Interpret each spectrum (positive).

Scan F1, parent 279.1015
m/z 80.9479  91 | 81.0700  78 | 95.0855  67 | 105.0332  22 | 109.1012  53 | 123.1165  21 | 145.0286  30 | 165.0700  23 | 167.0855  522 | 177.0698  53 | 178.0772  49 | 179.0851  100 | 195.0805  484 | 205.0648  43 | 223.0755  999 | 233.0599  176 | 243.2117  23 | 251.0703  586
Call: The ion is C18H15O3+. Estimated probability 1.00. Retention 300 s.
Peak formulas, by exact mass: m/z 81.0700 C6H9+ | m/z 167.0855 C13H11+ | m/z 177.0698 C14H9+ | m/z 179.0851 C14H11+ | m/z 195.0805 C14H11O+ loss of C4H4O2 | m/z 205.0648 C15H9O+ loss of C3H6O2 | m/z 223.0755 C15H11O2+ loss of C3H4O | m/z 233.0599 C16H9O2+ loss of C2H6O | m/z 251.0703 C16H11O3+ loss of C2H4

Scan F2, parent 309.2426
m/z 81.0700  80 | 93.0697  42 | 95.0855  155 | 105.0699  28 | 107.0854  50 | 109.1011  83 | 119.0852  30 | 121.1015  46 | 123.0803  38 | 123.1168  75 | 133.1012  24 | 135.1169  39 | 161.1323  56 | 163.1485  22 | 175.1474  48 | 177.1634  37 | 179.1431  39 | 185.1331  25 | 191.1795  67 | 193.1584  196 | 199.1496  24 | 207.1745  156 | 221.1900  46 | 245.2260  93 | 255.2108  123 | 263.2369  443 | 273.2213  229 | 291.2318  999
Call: Likely formula C19H32O3 ([M+H]+, ion C19H33O3+). Estimated probability 0.94. Retention 306 s.
Peak formulas, by exact mass: m/z 81.0700 C6H9+ | m/z 93.0697 C7H9+ | m/z 95.0855 C7H11+ | m/z 107.0854 C8H11+ | m/z 109.1011 C8H13+ | m/z 121.1015 C9H13+ | m/z 123.1168 C9H15+ | m/z 161.1323 C12H17+ | m/z 175.1474 C13H19+ | m/z 191.1795 C14H23+ | m/z 193.1584 C13H21O+ | m/z 207.1745 C14H23O+ | m/z 221.1900 C15H25O+ loss of C4H8O2 | m/z 245.2260 C18H29+ loss of CH2O2 + H2O | m/z 255.2108 C19H27+ loss of 3 H2O | m/z 263.2369 C18H31O+ loss of CH2O2 | m/z 273.2213 C19H29O+ loss of 2 H2O | m/z 291.2318 C19H31O2+ loss of H2O
Possible structures for C19H32O3 [M+H]+ (probability): 7-(5-hexyl-3,4-dimethylfuran-2-yl)heptanoic acid, CCCCCCc1oc(CCCCCCC(=O)O)c(C)c1C: 0.11 | CCCCCCCc1cc(C)c(CCCCCCC(=O)O)o1 (in silico): 0.03 | something else: 0.86

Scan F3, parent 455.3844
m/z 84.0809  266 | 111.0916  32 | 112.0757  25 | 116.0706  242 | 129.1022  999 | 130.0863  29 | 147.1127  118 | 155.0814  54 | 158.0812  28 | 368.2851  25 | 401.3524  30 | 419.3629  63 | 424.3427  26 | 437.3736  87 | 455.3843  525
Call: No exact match. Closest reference: Lys-C16:0, CCCCCCCCCCCCCCCC(=O)NC(CCCCN)C(=O)O ([M+H]+ 385.3425), shifted by +70.0419 (+C4H6O). 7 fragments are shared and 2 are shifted. That gives C26H50N2O4 ([M+H]+). The scaffold is a hypothesis. Retention 293 s.
Peak formulas, by exact mass: m/z 84.0809 C5H10N+ | m/z 112.0757 C6H10NO+ | m/z 129.1022 C6H13N2O+ | m/z 130.0863 C6H12NO2+ | m/z 147.1127 C6H15N2O2+ | m/z 419.3629 C26H47N2O2+ loss of 2 H2O | m/z 437.3736 C26H49N2O3+ loss of H2O | m/z 455.3843 C26H51N2O4+ precursor

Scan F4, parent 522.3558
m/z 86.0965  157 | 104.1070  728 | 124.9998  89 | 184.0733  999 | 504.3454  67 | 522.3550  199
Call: Lipid: LPC 18:1 (C26H52NO7P, [M+H]+). Retention 300 s.
Peak formulas, by exact mass: m/z 86.0965 C5H12N+ | m/z 104.1070 C5H14NO+ | m/z 124.9998 C2H6O4P+ | m/z 184.0733 C5H15NO4P+ | m/z 504.3454 C26H51NO6P+ loss of H2O | m/z 522.3550 C26H53NO7P+ precursor

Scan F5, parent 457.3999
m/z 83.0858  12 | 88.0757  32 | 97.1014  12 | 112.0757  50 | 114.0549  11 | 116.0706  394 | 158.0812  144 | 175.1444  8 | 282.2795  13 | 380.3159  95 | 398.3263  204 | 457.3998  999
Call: The ion is C26H53N2O4+. Estimated probability 0.99. Retention 290 s.
Peak formulas, by exact mass: m/z 88.0757 C4H10NO+ | m/z 112.0757 C6H10NO+ | m/z 116.0706 C5H10NO2+ | m/z 158.0812 C7H12NO3+ | m/z 380.3159 C23H42NO3+ loss of C3H11NO | m/z 398.3263 C23H44NO4+ loss of C3H9N | m/z 457.3998 C26H53N2O4+ precursor

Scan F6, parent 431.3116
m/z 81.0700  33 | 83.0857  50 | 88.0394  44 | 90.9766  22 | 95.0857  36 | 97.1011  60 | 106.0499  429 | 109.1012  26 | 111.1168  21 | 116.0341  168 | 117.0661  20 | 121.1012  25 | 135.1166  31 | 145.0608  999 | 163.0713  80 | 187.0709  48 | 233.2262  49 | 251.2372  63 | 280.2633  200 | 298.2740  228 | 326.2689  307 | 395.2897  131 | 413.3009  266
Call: Likely formula C22H42N2O6 ([M+H]+, ion C22H43N2O6+). Class: Carboxylic acids and derivatives. Estimated probability 0.99. Retention 299 s.
Peak formulas, by exact mass: m/z 83.0857 C6H11+ | m/z 88.0394 C3H6NO2+ | m/z 97.1011 C7H13+ | m/z 106.0499 C3H8NO3+ | m/z 116.0341 C4H6NO3+ | m/z 145.0608 C5H9N2O3+ | m/z 163.0713 C5H11N2O4+ | m/z 187.0709 C7H11N2O4+ | m/z 233.2262 C17H29+ | m/z 251.2372 C17H31O+ | m/z 280.2633 C18H34NO+ | m/z 298.2740 C18H36NO2+ | m/z 326.2689 C19H36NO3+ | m/z 395.2897 C22H39N2O4+ loss of 2 H2O | m/z 413.3009 C22H41N2O5+ loss of H2O
Possible structures for C22H42N2O6 [M+H]+ (probability): N-3-hydroxy-13-methyl-hexadecanoyl glycyl-serine, CC(C)CCCCCCCCCCCC(O)CC(=O)NCC(=O)NC(CO)C(=O)O: 0.30 | CCCCCCCCCCCCCCC(O)CC(=O)NCC(=O)NC(CO)C(=O)O (in silico): 0.03 | CCCC(C)CCCCCCCCCC(O)CC(=O)NCC(=O)NC(CO)C(=O)O: 0.03 | something else: 0.64

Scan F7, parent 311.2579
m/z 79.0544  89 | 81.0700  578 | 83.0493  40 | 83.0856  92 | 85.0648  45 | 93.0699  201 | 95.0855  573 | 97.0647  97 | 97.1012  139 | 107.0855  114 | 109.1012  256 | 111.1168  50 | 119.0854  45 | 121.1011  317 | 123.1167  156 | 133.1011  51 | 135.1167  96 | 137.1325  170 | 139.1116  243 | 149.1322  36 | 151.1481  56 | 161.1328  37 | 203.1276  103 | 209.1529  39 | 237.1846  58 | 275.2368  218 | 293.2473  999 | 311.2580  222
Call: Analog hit: FA 20:2 | [M+H]+ | delta +1.9793 | +O -CH2. (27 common, 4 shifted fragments) That gives C19H34O3 ([M+H]+). The link is tentative. Retention 290 s.
Peak formulas, by exact mass: m/z 79.0544 C6H7+ | m/z 81.0700 C6H9+ | m/z 83.0493 C5H7O+ | m/z 83.0856 C6H11+ | m/z 85.0648 C5H9O+ | m/z 93.0699 C7H9+ | m/z 95.0855 C7H11+ | m/z 97.0647 C6H9O+ | m/z 97.1012 C7H13+ | m/z 107.0855 C8H11+ | m/z 109.1012 C8H13+ | m/z 111.1168 C8H15+ | m/z 119.0854 C9H11+ | m/z 121.1011 C9H13+ | m/z 123.1167 C9H15+ | m/z 133.1011 C10H13+ | m/z 135.1167 C10H15+ | m/z 137.1325 C10H17+ | m/z 139.1116 C9H15O+ | m/z 149.1322 C11H17+ | m/z 151.1481 C11H19+ | m/z 161.1328 C12H17+ | m/z 275.2368 C19H31O+ loss of 2 H2O | m/z 293.2473 C19H33O2+ loss of H2O | m/z 311.2580 C19H35O3+ precursor

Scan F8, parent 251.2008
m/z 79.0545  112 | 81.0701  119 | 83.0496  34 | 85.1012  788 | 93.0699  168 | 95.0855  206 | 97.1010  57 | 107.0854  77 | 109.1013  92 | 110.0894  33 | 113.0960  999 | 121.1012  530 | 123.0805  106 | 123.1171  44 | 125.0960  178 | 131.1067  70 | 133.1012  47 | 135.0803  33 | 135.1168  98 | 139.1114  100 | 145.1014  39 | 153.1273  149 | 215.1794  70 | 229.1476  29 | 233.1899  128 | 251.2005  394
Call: The ion is C16H27O2+. Estimated probability 1.00. Retention 294 s.
Peak formulas, by exact mass: m/z 79.0545 C6H7+ | m/z 81.0701 C6H9+ | m/z 85.1012 C6H13+ | m/z 93.0699 C7H9+ | m/z 95.0855 C7H11+ | m/z 97.1010 C7H13+ | m/z 107.0854 C8H11+ | m/z 109.1013 C8H13+ | m/z 113.0960 C7H13O+ | m/z 121.1012 C9H13+ | m/z 123.0805 C8H11O+ | m/z 123.1171 C9H15+ | m/z 125.0960 C8H13O+ | m/z 131.1067 C7H15O2+ | m/z 133.1012 C10H13+ | m/z 135.1168 C10H15+ | m/z 139.1114 C9H15O+ | m/z 153.1273 C10H17O+ loss of C6H10O | m/z 215.1794 C16H23+ loss of 2 H2O | m/z 233.1899 C16H25O+ loss of H2O | m/z 251.2005 C16H27O2+ precursor

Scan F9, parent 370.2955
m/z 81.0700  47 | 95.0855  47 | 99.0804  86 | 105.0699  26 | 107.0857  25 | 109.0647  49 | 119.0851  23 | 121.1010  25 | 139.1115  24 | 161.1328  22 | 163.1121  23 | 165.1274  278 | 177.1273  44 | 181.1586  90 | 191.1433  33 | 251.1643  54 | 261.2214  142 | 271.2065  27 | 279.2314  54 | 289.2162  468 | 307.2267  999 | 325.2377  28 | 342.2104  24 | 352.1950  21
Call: The ion is C21H40NO4+. Estimated probability 0.99. Retention 292 s.
Peak formulas, by exact mass: m/z 81.0700 C6H9+ | m/z 95.0855 C7H11+ | m/z 99.0804 C6H11O+ | m/z 109.0647 C7H9O+ | m/z 165.1274 C11H17O+ | m/z 177.1273 C12H17O+ | m/z 181.1586 C12H21O+ | m/z 261.2214 C18H29O+ | m/z 279.2314 C18H31O2+ loss of C3H9NO2 | m/z 289.2162 C19H29O2+ loss of C2H11NO2 | m/z 307.2267 C19H31O3+ loss of C2H9NO

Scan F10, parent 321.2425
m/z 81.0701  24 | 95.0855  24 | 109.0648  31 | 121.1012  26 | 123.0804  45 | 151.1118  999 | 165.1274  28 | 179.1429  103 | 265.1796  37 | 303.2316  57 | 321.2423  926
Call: The ion is C20H33O3+. Estimated probability 0.99. Retention 304 s.
Peak formulas, by exact mass: m/z 123.0804 C8H11O+ | m/z 151.1118 C10H15O+ | m/z 179.1429 C12H19O+ | m/z 303.2316 C20H31O2+ loss of H2O | m/z 321.2423 C20H33O3+ precursor

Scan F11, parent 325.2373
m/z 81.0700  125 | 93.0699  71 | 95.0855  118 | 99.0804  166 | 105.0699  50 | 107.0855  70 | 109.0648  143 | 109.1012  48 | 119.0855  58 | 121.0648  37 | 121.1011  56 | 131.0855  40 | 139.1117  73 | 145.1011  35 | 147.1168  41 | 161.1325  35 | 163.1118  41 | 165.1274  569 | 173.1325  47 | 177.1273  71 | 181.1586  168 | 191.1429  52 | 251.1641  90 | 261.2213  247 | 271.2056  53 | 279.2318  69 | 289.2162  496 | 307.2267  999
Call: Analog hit: FA 18:2;O | [M+H]+ | delta +27.9949 | +CO. 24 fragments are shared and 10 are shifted. That gives C19H32O4 ([M+H]+). The formula is firmer than the structure. Retention 292 s.
Peak formulas, by exact mass: m/z 81.0700 C6H9+ | m/z 93.0699 C7H9+ | m/z 95.0855 C7H11+ | m/z 99.0804 C6H11O+ | m/z 105.0699 C8H9+ | m/z 107.0855 C8H11+ | m/z 109.0648 C7H9O+ | m/z 109.1012 C8H13+ | m/z 119.0855 C9H11+ | m/z 121.0648 C8H9O+ | m/z 121.1011 C9H13+ | m/z 131.0855 C10H11+ | m/z 139.1117 C9H15O+ | m/z 145.1011 C11H13+ | m/z 147.1168 C11H15+ | m/z 161.1325 C12H17+ | m/z 163.1118 C11H15O+ | m/z 165.1274 C11H17O+ | m/z 173.1325 C13H17+ | m/z 177.1273 C12H17O+ | m/z 181.1586 C12H21O+ | m/z 191.1429 C13H19O+ | m/z 251.1641 C15H23O3+ loss of C4H10O | m/z 261.2213 C18H29O+ loss of CH2O2 + H2O | m/z 271.2056 C19H27O+ loss of 3 H2O | m/z 279.2318 C18H31O2+ loss of CH2O2 | m/z 289.2162 C19H29O2+ loss of 2 H2O | m/z 307.2267 C19H31O3+ loss of H2O

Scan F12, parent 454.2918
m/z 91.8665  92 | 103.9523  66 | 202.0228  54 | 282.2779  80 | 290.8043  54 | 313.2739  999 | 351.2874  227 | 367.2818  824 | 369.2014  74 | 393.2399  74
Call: lysophosphatidylethanolamine; LPE 16:0; C21H44NO7P; [M+H]+. Retention 291 s.
Peak formulas, by exact mass: m/z 313.2739 C19H37O3+ | m/z 393.2399 C19H38O6P+ loss of C2H7NO

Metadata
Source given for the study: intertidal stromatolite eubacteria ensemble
Instrument: Q Exactive
Preparation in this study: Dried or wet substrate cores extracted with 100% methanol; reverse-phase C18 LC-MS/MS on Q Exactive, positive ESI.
Material: stromatolite substrate core
Core depth: top
Extract: methanol (100%)
Setting: Middle of pool
Time: day 2
Method: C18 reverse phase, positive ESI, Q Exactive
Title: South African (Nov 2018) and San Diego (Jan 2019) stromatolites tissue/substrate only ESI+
